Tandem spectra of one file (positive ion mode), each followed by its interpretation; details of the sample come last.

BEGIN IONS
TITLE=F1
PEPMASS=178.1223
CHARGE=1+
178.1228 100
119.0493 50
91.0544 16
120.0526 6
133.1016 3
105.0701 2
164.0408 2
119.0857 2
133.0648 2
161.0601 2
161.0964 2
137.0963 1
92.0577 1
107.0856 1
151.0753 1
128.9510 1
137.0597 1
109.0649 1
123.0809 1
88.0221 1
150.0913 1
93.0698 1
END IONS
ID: Composition C11H16NO+; not identified further. (p = 1.00). RT = 4.5 min.
Assigned peaks: 178.1228 = C11H16NO+ precursor; 133.1016 = C10H13+ (loss of CH3NO); 119.0493 = C8H7O+ (loss of C3H9N); 105.0701 = C8H9+ (loss of C3H7NO); 91.0544 = C7H7+ (loss of C4H9NO)

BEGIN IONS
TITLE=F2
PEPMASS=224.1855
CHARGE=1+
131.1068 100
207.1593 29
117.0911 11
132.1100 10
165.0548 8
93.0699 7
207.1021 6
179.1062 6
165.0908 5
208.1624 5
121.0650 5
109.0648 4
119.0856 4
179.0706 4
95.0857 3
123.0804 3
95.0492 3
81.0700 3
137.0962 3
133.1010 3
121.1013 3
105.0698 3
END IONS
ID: C10H26NO4+; most likely C10H22O4 as [M+NH4]+. No structure assigned. Likely class: Organooxygen compounds. (p = 0.99). RT = 4.5 min.
Assigned peaks: 207.1593 = C10H23O4+ (loss of NH3); 131.1068 = C7H15O2+ (loss of C3H11NO2); 117.0911 = C6H13O2+; 109.0648 = C7H9O+; 93.0699 = C7H9+

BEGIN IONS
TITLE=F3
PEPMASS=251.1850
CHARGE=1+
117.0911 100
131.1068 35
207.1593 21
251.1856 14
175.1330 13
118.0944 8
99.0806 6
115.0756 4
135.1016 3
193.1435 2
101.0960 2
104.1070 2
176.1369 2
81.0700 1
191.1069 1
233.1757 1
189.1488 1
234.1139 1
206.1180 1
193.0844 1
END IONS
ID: Composition C12H27O5+; not identified further. Likely class: Organooxygen compounds. (p = 1.00). RT = 4.6 min.
Assigned peaks: 251.1856 = C12H27O5+ precursor; 207.1593 = C10H23O4+ (loss of C2H4O); 175.1330 = C9H19O3+ (loss of C3H8O2); 131.1068 = C7H15O2+; 117.0911 = C6H13O2+; 115.0756 = C6H11O2+; 99.0806 = C6H11O+

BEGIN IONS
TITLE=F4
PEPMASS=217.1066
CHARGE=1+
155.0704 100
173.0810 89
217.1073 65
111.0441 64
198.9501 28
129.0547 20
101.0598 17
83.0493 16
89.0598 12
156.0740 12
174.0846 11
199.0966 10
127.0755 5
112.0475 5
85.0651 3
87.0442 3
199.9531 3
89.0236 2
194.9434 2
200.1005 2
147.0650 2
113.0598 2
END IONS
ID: Composition C10H17O5+; not identified further. (p = 0.99). RT = 4.6 min.
Assigned peaks: 217.1073 = C10H17O5+ precursor; 199.0966 = C10H15O4+ (loss of H2O); 173.0810 = C8H13O4+ (loss of C2H4O); 155.0704 = C8H11O3+ (loss of C2H6O2); 129.0547 = C6H9O3+ (loss of C4H8O2); 127.0755 = C7H11O2+ (loss of C3H6O3); 111.0441 = C6H7O2+; 101.0598 = C5H9O2+; 89.0598 = C4H9O2+; 83.0493 = C5H7O+

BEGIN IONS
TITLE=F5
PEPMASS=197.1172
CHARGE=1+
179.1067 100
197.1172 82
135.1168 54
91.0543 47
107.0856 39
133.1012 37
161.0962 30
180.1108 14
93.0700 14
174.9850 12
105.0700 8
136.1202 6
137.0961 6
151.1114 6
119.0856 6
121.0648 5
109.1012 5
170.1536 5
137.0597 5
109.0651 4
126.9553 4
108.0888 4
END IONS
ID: C11H16O3, seen as [M+H]+. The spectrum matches Loliolide, CC1(C)CC(O)CC2(C)OC(=O)C=C12 (MSI level 2). (Benzofurans). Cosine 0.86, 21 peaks. RT = 4.6 min.
Assigned peaks: 197.1172 = C11H17O3+ precursor; 179.1067 = C11H15O2+ (loss of H2O); 161.0962 = C11H13O+ (loss of 2 H2O); 151.1114 = C10H15O+ (loss of CH2O2); 137.0961 = C9H13O+ (loss of C2H4O2); 137.0597 = C8H9O2+ (loss of C3H8O); 135.1168 = C10H15+ (loss of CH2O3); 133.1012 = C10H13+ (loss of CH2O2 + H2O); 121.0648 = C8H9O+ (loss of C3H8O2); 119.0856 = C9H11+ (loss of C2H6O3); 109.1012 = C8H13+ (loss of C3H4O3); 109.0651 = C7H9O+ (loss of C4H8O2); 107.0856 = C8H11+ (loss of C3H6O3); 105.0700 = C8H9+ (loss of C3H8O3); 93.0700 = C7H9+; 91.0543 = C7H7+

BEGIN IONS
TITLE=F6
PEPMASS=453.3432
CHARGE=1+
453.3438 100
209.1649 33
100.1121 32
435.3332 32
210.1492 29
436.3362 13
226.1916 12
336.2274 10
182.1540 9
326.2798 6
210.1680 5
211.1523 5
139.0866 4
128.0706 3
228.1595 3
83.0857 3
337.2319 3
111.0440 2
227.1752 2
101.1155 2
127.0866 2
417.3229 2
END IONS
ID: Composition C24H45N4O4+; not identified further. Likely class: Lactams. (p = 1.00). RT = 4.6 min.
Assigned peaks: 453.3438 = C24H45N4O4+ precursor; 435.3332 = C24H43N4O3+ (loss of H2O); 417.3229 = C24H41N4O2+ (loss of 2 H2O); 336.2274 = C18H30N3O3+; 326.2798 = C18H36N3O2+; 228.1595 = C12H22NO3+; 227.1752 = C12H23N2O2+; 226.1916 = C12H24N3O+; 210.1492 = C12H20NO2+; 209.1649 = C12H21N2O+; 182.1540 = C11H20NO+; 139.0866 = C7H11N2O+; 128.0706 = C6H10NO2+; 127.0866 = C6H11N2O+; 111.0440 = C6H7O2+; 100.1121 = C6H14N+; 83.0857 = C6H11+

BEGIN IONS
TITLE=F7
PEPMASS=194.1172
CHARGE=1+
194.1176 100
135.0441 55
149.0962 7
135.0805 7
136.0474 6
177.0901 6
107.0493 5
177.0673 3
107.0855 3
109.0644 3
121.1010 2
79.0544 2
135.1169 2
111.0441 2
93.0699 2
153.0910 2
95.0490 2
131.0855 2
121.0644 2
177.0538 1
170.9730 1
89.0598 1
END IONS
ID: Composition C11H16NO2+; not identified further. (p = 0.99). RT = 4.6 min.
Assigned peaks: 194.1176 = C11H16NO2+ precursor; 177.0901 = C11H13O2+ (loss of NH3); 149.0962 = C10H13O+ (loss of CH3NO); 135.0805 = C9H11O+ (loss of C2H5NO); 135.0441 = C8H7O2+ (loss of C3H9N); 121.1010 = C9H13+ (loss of C2H3NO2); 109.0644 = C7H9O+ (loss of C4H7NO); 107.0855 = C8H11+ (loss of C3H5NO2); 107.0493 = C7H7O+ (loss of C4H9NO); 79.0544 = C6H7+

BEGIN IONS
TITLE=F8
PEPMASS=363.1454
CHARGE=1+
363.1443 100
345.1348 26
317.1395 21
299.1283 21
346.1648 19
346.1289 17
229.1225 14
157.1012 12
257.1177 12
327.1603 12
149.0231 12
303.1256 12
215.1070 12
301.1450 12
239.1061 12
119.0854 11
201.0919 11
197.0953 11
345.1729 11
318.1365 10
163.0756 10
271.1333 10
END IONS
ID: C19H23O7+; most likely C19H22O7 as [M+H]+. No structure assigned. (p = 0.94). RT = 4.6 min.
Ranked candidates for C19H22O7 [M+H]+: Nagilactone C, CC(C)c1oc(=O)cc2c1C(O)C1OC(=O)C3(C)C(O)C4OC4C2(C)C13, p=0.17; something else, p=0.83
Assigned peaks: 363.1443 = C19H23O7+ precursor; 345.1348 = C19H21O6+ (loss of H2O); 317.1395 = C18H21O5+ (loss of CH2O2); 301.1450 = C18H21O4+ (loss of CH2O3); 299.1283 = C18H19O4+ (loss of CH2O2 + H2O); 271.1333 = C17H19O3+ (loss of C2H4O4); 257.1177 = C16H17O3+; 239.1061 = C16H15O2+; 229.1225 = C15H17O2+; 215.1070 = C14H15O2+; 201.0919 = C13H13O2+; 197.0953 = C14H13O+; 163.0756 = C10H11O2+; 157.1012 = C12H13+; 149.0231 = C8H5O3+; 119.0854 = C9H11+

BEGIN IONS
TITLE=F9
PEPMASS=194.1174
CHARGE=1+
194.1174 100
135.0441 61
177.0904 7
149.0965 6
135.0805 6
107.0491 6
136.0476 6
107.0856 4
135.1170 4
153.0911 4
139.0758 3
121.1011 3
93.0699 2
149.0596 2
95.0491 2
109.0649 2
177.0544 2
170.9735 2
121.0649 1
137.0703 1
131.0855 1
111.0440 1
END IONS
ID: Composition C11H16NO2+; not identified further. (p = 0.99). RT = 4.8 min.
Assigned peaks: 194.1174 = C11H16NO2+ precursor; 177.0904 = C11H13O2+ (loss of NH3); 153.0911 = C9H13O2+ (loss of C2H3N); 149.0965 = C10H13O+ (loss of CH3NO); 139.0758 = C8H11O2+ (loss of C3H5N); 135.1170 = C10H15+ (loss of CHNO2); 135.0805 = C9H11O+ (loss of C2H5NO); 135.0441 = C8H7O2+ (loss of C3H9N); 121.1011 = C9H13+ (loss of C2H3NO2); 107.0856 = C8H11+ (loss of C3H5NO2); 107.0491 = C7H7O+ (loss of C4H9NO); 93.0699 = C7H9+

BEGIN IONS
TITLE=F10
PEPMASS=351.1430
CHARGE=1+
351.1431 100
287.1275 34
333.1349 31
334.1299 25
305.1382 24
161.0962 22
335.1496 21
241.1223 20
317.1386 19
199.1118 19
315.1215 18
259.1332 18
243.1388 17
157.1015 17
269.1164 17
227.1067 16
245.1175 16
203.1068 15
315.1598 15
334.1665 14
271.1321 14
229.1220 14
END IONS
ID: C18H23O7+; most likely C18H22O7 as [M+H]+. No structure assigned. (p = 0.92). RT = 4.8 min.
Assigned peaks: 351.1431 = C18H23O7+ precursor; 333.1349 = C18H21O6+ (loss of H2O); 315.1215 = C18H19O5+ (loss of 2 H2O); 305.1382 = C17H21O5+ (loss of CH2O2); 287.1275 = C17H19O4+ (loss of CH2O2 + H2O); 271.1321 = C17H19O3+ (loss of CH4O4); 269.1164 = C17H17O3+ (loss of CH6O4); 259.1332 = C16H19O3+ (loss of C2H4O4); 245.1175 = C15H17O3+; 243.1388 = C16H19O2+; 241.1223 = C16H17O2+; 229.1220 = C15H17O2+; 227.1067 = C15H15O2+; 203.1068 = C13H15O2+; 199.1118 = C14H15O+; 161.0962 = C11H13O+; 157.1015 = C12H13+

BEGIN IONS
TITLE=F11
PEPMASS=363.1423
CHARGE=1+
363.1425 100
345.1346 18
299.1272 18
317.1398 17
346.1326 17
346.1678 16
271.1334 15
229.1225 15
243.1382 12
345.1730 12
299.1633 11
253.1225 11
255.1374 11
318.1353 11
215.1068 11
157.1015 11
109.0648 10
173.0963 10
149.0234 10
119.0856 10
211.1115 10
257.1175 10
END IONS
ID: C19H23O7+; most likely C19H22O7 as [M+H]+. No structure assigned. (p = 0.95). RT = 4.9 min.
Ranked candidates for C19H22O7 [M+H]+: Nagilactone C, CC(C)c1oc(=O)cc2c1C(O)C1OC(=O)C3(C)C(O)C4OC4C2(C)C13, p=0.18; something else, p=0.82
Assigned peaks: 363.1425 = C19H23O7+ precursor; 345.1346 = C19H21O6+ (loss of H2O); 317.1398 = C18H21O5+ (loss of CH2O2); 299.1272 = C18H19O4+ (loss of CH2O2 + H2O); 271.1334 = C17H19O3+ (loss of C2H4O4); 257.1175 = C16H17O3+; 255.1374 = C17H19O2+; 253.1225 = C17H17O2+; 243.1382 = C16H19O2+; 229.1225 = C15H17O2+; 215.1068 = C14H15O2+; 211.1115 = C15H15O+; 173.0963 = C12H13O+; 157.1015 = C12H13+; 149.0234 = C8H5O3+; 119.0856 = C9H11+; 109.0648 = C7H9O+

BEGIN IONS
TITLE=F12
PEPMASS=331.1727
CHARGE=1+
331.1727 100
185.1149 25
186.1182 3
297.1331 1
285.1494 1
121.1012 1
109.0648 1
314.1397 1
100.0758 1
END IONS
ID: C14H28NaO7+; most likely C14H28O7 as [M+Na]+. No structure assigned. (p = 0.93). RT = 4.9 min.
Assigned peaks: 331.1727 = C14H28NaO7+ precursor; 185.1149 = C8H18NaO3+

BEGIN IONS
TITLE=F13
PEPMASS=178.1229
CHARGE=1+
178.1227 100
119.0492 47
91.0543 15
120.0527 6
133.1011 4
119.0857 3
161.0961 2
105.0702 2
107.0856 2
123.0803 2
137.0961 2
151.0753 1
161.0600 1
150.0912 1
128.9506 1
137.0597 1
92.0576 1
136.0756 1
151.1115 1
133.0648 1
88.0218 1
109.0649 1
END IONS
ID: Composition C11H16NO+; not identified further. (p = 1.00). RT = 4.9 min.
Assigned peaks: 178.1227 = C11H16NO+ precursor; 161.0961 = C11H13O+ (loss of NH3); 133.1011 = C10H13+ (loss of CH3NO); 119.0857 = C9H11+ (loss of C2H5NO); 119.0492 = C8H7O+ (loss of C3H9N); 105.0702 = C8H9+ (loss of C3H7NO); 91.0543 = C7H7+ (loss of C4H9NO)

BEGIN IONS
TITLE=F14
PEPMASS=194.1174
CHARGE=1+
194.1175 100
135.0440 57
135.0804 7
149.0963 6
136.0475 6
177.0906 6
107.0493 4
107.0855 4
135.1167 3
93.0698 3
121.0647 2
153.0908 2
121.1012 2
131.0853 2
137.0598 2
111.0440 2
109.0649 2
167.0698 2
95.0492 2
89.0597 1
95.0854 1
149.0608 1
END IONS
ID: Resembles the [M+H]+ spectrum of Dimoxamine (CCC(N)Cc1cc(OC)c(C)cc1OC, m/z 224.1645); the precursor differs by -C2H6. So [M+H]+ of C11H15NO2. The formula is firmer than the structure. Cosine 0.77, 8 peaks. RT = 4.9 min.
Assigned peaks: 194.1175 = C11H16NO2+ precursor; 177.0906 = C11H13O2+ (loss of NH3); 153.0908 = C9H13O2+ (loss of C2H3N); 135.0804 = C9H11O+ (loss of C2H5NO); 135.0440 = C8H7O2+ (loss of C3H9N); 107.0855 = C8H11+ (loss of C3H5NO2); 107.0493 = C7H7O+ (loss of C4H9NO)

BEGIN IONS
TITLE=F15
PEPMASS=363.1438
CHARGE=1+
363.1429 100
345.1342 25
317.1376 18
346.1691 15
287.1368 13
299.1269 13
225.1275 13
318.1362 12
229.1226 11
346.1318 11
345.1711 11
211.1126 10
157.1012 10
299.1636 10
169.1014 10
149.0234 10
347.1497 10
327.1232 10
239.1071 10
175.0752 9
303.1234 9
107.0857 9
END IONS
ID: Composition C19H23O7+; not identified further. (p = 0.98). RT = 5.0 min.
Assigned peaks: 363.1429 = C19H23O7+ precursor; 345.1342 = C19H21O6+ (loss of H2O); 327.1232 = C19H19O5+ (loss of 2 H2O); 317.1376 = C18H21O5+ (loss of CH2O2); 303.1234 = C17H19O5+ (loss of C2H4O2); 299.1269 = C18H19O4+ (loss of CH2O2 + H2O); 239.1071 = C16H15O2+; 229.1226 = C15H17O2+; 225.1275 = C16H17O+; 211.1126 = C15H15O+; 175.0752 = C11H11O2+; 169.1014 = C13H13+; 157.1012 = C12H13+; 149.0234 = C8H5O3+; 107.0857 = C8H11+

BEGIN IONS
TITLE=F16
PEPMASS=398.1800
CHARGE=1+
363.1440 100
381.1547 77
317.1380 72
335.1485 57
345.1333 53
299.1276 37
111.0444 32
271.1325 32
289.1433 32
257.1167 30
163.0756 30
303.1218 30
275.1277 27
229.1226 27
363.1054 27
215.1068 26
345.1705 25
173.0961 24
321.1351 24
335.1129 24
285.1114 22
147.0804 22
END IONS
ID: C19H28NO8+; most likely C19H24O8 as [M+NH4]+. No structure assigned. (p = 0.92). RT = 5.0 min.
Assigned peaks: 381.1547 = C19H25O8+ (loss of NH3); 363.1440 = C19H23O7+ (loss of H2O + NH3); 345.1333 = C19H21O6+ (loss of 2 H2O + NH3); 335.1485 = C18H23O6+ (loss of CH5NO2); 335.1129 = C17H19O7+ (loss of C2H9NO); 321.1351 = C17H21O6+ (loss of C2H7NO2); 317.1380 = C18H21O5+ (loss of CH7NO3); 303.1218 = C17H19O5+ (loss of C2H9NO3); 299.1276 = C18H19O4+ (loss of CH9NO4); 289.1433 = C17H21O4+; 285.1114 = C17H17O4+; 275.1277 = C16H19O4+; 271.1325 = C17H19O3+; 257.1167 = C16H17O3+; 229.1226 = C15H17O2+; 215.1068 = C14H15O2+; 173.0961 = C12H13O+; 163.0756 = C10H11O2+; 147.0804 = C10H11O+; 111.0444 = C6H7O2+

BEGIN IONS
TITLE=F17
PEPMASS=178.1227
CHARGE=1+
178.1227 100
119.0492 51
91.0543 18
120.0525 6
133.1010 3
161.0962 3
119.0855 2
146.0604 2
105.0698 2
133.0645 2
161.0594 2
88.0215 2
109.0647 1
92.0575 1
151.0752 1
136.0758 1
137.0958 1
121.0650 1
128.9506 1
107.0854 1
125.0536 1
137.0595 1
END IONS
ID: Composition C11H16NO+; not identified further. (p = 1.00). RT = 5.1 min.
Assigned peaks: 178.1227 = C11H16NO+ precursor; 161.0962 = C11H13O+ (loss of NH3); 133.1010 = C10H13+ (loss of CH3NO); 119.0855 = C9H11+ (loss of C2H5NO); 119.0492 = C8H7O+ (loss of C3H9N); 91.0543 = C7H7+ (loss of C4H9NO)

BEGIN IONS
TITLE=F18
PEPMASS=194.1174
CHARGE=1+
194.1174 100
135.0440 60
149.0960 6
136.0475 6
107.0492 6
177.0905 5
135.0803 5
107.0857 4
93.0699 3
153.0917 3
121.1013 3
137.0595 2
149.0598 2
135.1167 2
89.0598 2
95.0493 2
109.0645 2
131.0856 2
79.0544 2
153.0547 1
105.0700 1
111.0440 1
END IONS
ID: Level 3: related to the [M+H]+ ion of Dimoxamine, CCC(N)Cc1cc(OC)c(C)cc1OC, with -C2H6 (-30.0470 Da). That gives C11H15NO2 ([M+H]+). The scaffold is a hypothesis. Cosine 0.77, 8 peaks. RT = 5.1 min.
Assigned peaks: 194.1174 = C11H16NO2+ precursor; 177.0905 = C11H13O2+ (loss of NH3); 153.0917 = C9H13O2+ (loss of C2H3N); 135.0803 = C9H11O+ (loss of C2H5NO); 135.0440 = C8H7O2+ (loss of C3H9N); 107.0857 = C8H11+ (loss of C3H5NO2); 107.0492 = C7H7O+ (loss of C4H9NO); 105.0700 = C8H9+ (loss of C3H7NO2); 79.0544 = C6H7+

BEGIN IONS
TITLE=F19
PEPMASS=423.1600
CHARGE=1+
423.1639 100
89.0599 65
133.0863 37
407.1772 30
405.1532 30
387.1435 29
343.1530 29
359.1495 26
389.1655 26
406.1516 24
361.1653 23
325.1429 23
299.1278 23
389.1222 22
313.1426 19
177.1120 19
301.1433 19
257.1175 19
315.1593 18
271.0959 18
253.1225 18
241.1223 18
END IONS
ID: Unassigned. RT = 5.1 min

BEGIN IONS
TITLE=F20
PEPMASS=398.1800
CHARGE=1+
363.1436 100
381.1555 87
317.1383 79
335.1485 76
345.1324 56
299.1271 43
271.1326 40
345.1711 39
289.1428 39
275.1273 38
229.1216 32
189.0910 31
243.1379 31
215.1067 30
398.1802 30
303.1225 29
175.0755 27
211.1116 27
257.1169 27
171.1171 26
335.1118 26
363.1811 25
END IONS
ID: C19H28NO8+; most likely C19H24O8 as [M+NH4]+. No structure assigned. (p = 0.94). RT = 5.1 min.
Assigned peaks: 398.1802 = C19H28NO8+ precursor; 381.1555 = C19H25O8+ (loss of NH3); 363.1436 = C19H23O7+ (loss of H2O + NH3); 345.1324 = C19H21O6+ (loss of 2 H2O + NH3); 335.1485 = C18H23O6+ (loss of CH5NO2); 335.1118 = C17H19O7+ (loss of C2H9NO); 317.1383 = C18H21O5+ (loss of CH7NO3); 303.1225 = C17H19O5+ (loss of C2H9NO3); 299.1271 = C18H19O4+ (loss of CH9NO4); 289.1428 = C17H21O4+; 275.1273 = C16H19O4+; 271.1326 = C17H19O3+; 257.1169 = C16H17O3+; 243.1379 = C16H19O2+; 229.1216 = C15H17O2+; 215.1067 = C14H15O2+; 211.1116 = C15H15O+; 189.0910 = C12H13O2+; 175.0755 = C11H11O2+; 171.1171 = C13H15+

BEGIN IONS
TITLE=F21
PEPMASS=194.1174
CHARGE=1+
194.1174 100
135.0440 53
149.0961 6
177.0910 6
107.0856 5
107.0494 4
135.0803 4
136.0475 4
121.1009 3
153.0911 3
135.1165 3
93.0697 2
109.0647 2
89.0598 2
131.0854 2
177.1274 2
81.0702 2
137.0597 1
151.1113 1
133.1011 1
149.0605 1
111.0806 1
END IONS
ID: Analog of Dimoxamine (CCC(N)Cc1cc(OC)c(C)cc1OC); mass difference -30.0470, -C2H6. So [M+H]+ of C11H15NO2. Treat the relationship as a lead only. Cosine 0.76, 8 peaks. RT = 5.2 min.
Assigned peaks: 194.1174 = C11H16NO2+ precursor; 177.0910 = C11H13O2+ (loss of NH3); 153.0911 = C9H13O2+ (loss of C2H3N); 135.0803 = C9H11O+ (loss of C2H5NO); 135.0440 = C8H7O2+ (loss of C3H9N); 107.0856 = C8H11+ (loss of C3H5NO2); 107.0494 = C7H7O+ (loss of C4H9NO)

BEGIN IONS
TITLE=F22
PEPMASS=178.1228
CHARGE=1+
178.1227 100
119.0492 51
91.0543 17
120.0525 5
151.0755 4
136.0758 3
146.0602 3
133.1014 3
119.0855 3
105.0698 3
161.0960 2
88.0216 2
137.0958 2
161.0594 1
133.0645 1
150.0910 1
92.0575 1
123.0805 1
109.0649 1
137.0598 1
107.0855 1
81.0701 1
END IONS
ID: Composition C11H16NO+; not identified further. (p = 1.00). RT = 5.2 min.
Assigned peaks: 178.1227 = C11H16NO+ precursor; 161.0960 = C11H13O+ (loss of NH3); 136.0758 = C8H10NO+ (loss of C3H6); 133.1014 = C10H13+ (loss of CH3NO); 119.0855 = C9H11+ (loss of C2H5NO); 119.0492 = C8H7O+ (loss of C3H9N); 105.0698 = C8H9+ (loss of C3H7NO); 91.0543 = C7H7+ (loss of C4H9NO)

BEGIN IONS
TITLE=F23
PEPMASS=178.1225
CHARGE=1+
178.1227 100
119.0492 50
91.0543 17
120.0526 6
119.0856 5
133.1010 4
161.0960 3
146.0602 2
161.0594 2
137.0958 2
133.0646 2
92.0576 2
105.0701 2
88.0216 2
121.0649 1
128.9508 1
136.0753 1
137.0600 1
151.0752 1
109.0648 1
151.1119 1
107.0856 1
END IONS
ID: Composition C11H16NO+; not identified further. (p = 1.00). RT = 5.3 min.
Assigned peaks: 178.1227 = C11H16NO+ precursor; 161.0960 = C11H13O+ (loss of NH3); 137.0958 = C9H13O+ (loss of C2H3N); 133.1010 = C10H13+ (loss of CH3NO); 119.0856 = C9H11+ (loss of C2H5NO); 119.0492 = C8H7O+ (loss of C3H9N); 91.0543 = C7H7+ (loss of C4H9NO)

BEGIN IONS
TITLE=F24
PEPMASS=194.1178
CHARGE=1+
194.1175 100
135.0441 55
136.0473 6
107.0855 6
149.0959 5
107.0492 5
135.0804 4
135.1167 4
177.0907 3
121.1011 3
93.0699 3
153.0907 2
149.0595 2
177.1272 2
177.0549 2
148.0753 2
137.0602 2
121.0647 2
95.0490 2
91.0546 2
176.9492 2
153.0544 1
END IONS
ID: Composition C11H16NO2+; not identified further. (p = 0.99). RT = 5.3 min.
Assigned peaks: 194.1175 = C11H16NO2+ precursor; 177.0907 = C11H13O2+ (loss of NH3); 153.0907 = C9H13O2+ (loss of C2H3N); 149.0959 = C10H13O+ (loss of CH3NO); 135.1167 = C10H15+ (loss of CHNO2); 135.0804 = C9H11O+ (loss of C2H5NO); 135.0441 = C8H7O2+ (loss of C3H9N); 121.1011 = C9H13+ (loss of C2H3NO2); 107.0855 = C8H11+ (loss of C3H5NO2); 107.0492 = C7H7O+ (loss of C4H9NO); 93.0699 = C7H9+

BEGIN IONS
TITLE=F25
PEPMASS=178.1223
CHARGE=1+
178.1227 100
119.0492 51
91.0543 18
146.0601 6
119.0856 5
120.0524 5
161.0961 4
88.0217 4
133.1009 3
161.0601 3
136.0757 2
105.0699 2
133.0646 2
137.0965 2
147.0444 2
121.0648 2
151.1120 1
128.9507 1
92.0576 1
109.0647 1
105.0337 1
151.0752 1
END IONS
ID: Composition C11H16NO+; not identified further. (p = 1.00). RT = 5.4 min.
Assigned peaks: 178.1227 = C11H16NO+ precursor; 161.0961 = C11H13O+ (loss of NH3); 136.0757 = C8H10NO+ (loss of C3H6); 133.1009 = C10H13+ (loss of CH3NO); 119.0856 = C9H11+ (loss of C2H5NO); 119.0492 = C8H7O+ (loss of C3H9N); 105.0699 = C8H9+ (loss of C3H7NO); 91.0543 = C7H7+ (loss of C4H9NO)

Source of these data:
Source given for the study: environmental samples
Acquired on: Q Exactive
Preparation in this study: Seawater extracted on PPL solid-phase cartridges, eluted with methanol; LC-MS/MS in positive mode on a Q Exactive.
Run details: method: positive mode; material: seawater dissolved organic matter; extract: PPL solid-phase extraction
Data set: Marine DOM Hawaii K-Bay Survey
